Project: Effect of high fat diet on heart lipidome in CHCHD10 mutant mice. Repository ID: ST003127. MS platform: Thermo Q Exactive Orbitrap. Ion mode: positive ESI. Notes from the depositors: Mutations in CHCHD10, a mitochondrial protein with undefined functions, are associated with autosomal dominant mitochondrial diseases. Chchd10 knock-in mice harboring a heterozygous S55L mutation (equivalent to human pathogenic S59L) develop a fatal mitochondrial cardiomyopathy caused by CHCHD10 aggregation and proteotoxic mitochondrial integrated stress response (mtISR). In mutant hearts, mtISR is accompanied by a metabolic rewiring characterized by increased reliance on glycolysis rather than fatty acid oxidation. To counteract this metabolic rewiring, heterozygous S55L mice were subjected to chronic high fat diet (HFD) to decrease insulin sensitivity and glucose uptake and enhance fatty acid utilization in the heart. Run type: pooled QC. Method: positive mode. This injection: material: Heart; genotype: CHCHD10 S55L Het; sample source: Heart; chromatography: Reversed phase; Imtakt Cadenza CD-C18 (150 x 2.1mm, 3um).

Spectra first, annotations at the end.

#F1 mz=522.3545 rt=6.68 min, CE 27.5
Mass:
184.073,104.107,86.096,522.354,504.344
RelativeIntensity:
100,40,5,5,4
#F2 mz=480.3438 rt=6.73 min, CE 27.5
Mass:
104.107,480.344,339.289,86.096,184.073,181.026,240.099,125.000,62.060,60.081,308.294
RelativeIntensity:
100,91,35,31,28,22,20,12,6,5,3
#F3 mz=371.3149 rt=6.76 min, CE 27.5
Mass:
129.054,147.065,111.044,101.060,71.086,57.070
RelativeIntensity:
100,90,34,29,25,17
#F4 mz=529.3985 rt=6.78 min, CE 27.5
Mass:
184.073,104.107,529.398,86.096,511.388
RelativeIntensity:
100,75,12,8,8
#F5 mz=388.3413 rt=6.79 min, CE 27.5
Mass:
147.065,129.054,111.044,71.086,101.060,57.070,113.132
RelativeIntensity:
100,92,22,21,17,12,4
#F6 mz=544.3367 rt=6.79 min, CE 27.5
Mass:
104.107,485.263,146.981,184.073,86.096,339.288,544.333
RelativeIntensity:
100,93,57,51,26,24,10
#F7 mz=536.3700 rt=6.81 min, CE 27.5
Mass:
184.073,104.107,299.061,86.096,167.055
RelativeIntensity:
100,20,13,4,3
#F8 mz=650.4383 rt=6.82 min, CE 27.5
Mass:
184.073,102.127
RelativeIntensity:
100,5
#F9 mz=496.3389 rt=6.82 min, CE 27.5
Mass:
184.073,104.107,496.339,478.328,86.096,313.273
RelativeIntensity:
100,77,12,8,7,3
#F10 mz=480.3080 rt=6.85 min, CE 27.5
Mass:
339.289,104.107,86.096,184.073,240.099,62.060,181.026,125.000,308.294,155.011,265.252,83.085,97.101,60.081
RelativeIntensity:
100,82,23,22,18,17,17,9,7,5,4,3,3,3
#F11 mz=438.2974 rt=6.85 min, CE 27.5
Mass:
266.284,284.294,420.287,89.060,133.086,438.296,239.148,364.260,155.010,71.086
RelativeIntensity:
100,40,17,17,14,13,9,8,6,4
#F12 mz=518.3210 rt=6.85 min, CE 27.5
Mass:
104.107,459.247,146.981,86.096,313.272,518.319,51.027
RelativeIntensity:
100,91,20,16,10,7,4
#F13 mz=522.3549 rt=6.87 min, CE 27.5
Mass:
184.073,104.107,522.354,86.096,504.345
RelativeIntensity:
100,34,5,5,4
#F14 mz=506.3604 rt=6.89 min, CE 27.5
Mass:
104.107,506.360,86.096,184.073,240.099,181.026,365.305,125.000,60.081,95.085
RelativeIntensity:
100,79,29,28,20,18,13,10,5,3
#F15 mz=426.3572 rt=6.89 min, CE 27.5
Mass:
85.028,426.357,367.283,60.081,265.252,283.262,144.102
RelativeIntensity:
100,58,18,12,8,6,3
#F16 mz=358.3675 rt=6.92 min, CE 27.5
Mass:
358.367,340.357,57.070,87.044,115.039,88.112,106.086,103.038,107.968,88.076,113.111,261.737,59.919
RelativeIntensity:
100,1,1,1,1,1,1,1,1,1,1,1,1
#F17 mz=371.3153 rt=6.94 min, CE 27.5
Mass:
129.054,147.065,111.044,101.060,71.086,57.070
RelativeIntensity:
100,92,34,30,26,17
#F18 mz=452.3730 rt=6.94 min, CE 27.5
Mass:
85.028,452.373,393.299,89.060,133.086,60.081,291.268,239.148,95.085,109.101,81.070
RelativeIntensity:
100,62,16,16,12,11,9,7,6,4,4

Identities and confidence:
F1 (522.3545): lysophosphatidylcholine; LPC 18:1; C26H52NO7P; [M+H]+. Double-bond position and branching are not determined.
F2 (480.3438): Peaks explained: 339.289 C21H39O3+, 104.107 C5H14NO+, 86.096 C5H12N+. C24H51NO6P+; most likely C24H50NO6P as [M+H]+. No structure assigned. Class: Glycerophospholipids.
F3 (371.3149): Di(2-ethylhexyl) adipate, C22H42O4, [M+H]+, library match (level 2). SMILES CCCCC(CC)COC(=O)CCCCC(=O)OCC(CC)CCCC. Class: Lipids and lipid-like molecules > Fatty Acyls.
F4 (529.3985): Peaks explained: 511.388 C32H51N2O3+, 104.107 C5H14NO+, 86.096 C5H12N+. Precursor ion composition C32H53N2O4+; no structure assigned.
F5 (388.3413): The ion is C22H46NO4+.
F6 (544.3367): [M+Na]+ of LPC 18:1, C26H52NO7P; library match, given at the level the spectrum supports. Double-bond position and branching are not determined.
F7 (536.3700): Fragments are those of a lysophosphatidylcholine. Mass fits LPC 19:1, C27H54NO7P, as [M+H]+. Double-bond position and branching are not determined.
F8 (650.4383): The ion is C33H65NO9P+.
F9 (496.3389): Peaks explained: 478.328 C24H49NO6P+, 104.107 C5H14NO+, 86.096 C5H12N+. lysophosphatidylcholine; LPC 16:0; C24H50NO7P; [M+H]+. The spectrum gives chain length, not branching or attachment site.
F10 (480.3080): The ion is C23H47NO7P+. Class: Glycerophospholipids.
F11 (438.2974): [M+H]+ of C21H44NO6P. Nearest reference: LPE O-16:1; the fit is partial.
F12 (518.3210): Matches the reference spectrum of LPC 16:0: C24H50NO7P, ion [M+Na]+.
F13 (522.3549): Fragments are those of a lysophosphatidylcholine. Mass fits LPC 18:1, C26H52NO7P, as [M+H]+. The chain is known only by its carbons and double bonds.
F14 (506.3604): Peaks explained: 240.099 C8H19NO5P+, 104.107 C5H14NO+, 86.096 C5H12N+. [M+H]+ of LPC O-18:2, C26H52NO6P.
F15 (426.3572): Main product ions: 367.283 C22H39O4+, 283.262 C18H35O2+, 265.252 C18H33O+, 85.028 C4H5O2+, 60.081 C3H10N+. Lipid: CAR 18:1 (C25H47NO4, [M+H]+). The chain is known only by its carbons and double bonds.
F16 (358.3675): The ion is C22H48NO2+.
Possible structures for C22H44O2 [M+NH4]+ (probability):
behenic-acid, CCCCCCCCCCCCCCCCCCCCCC(=O)O 29%
something else 71%
F17 (371.3153): Peaks explained: 147.065 C6H11O4+, 129.054 C6H9O3+. [M+H]+ of Di(2-ethylhexyl) adipate (C22H42O4); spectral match. CCCCC(CC)COC(=O)CCCCC(=O)OCC(CC)CCCC. Belongs to Fatty Acyls.
F18 (452.3730): CAR 20:2, C27H49NO4, [M+H]+; acylcarnitine by its class-specific fragments. Double-bond position and branching are not determined.
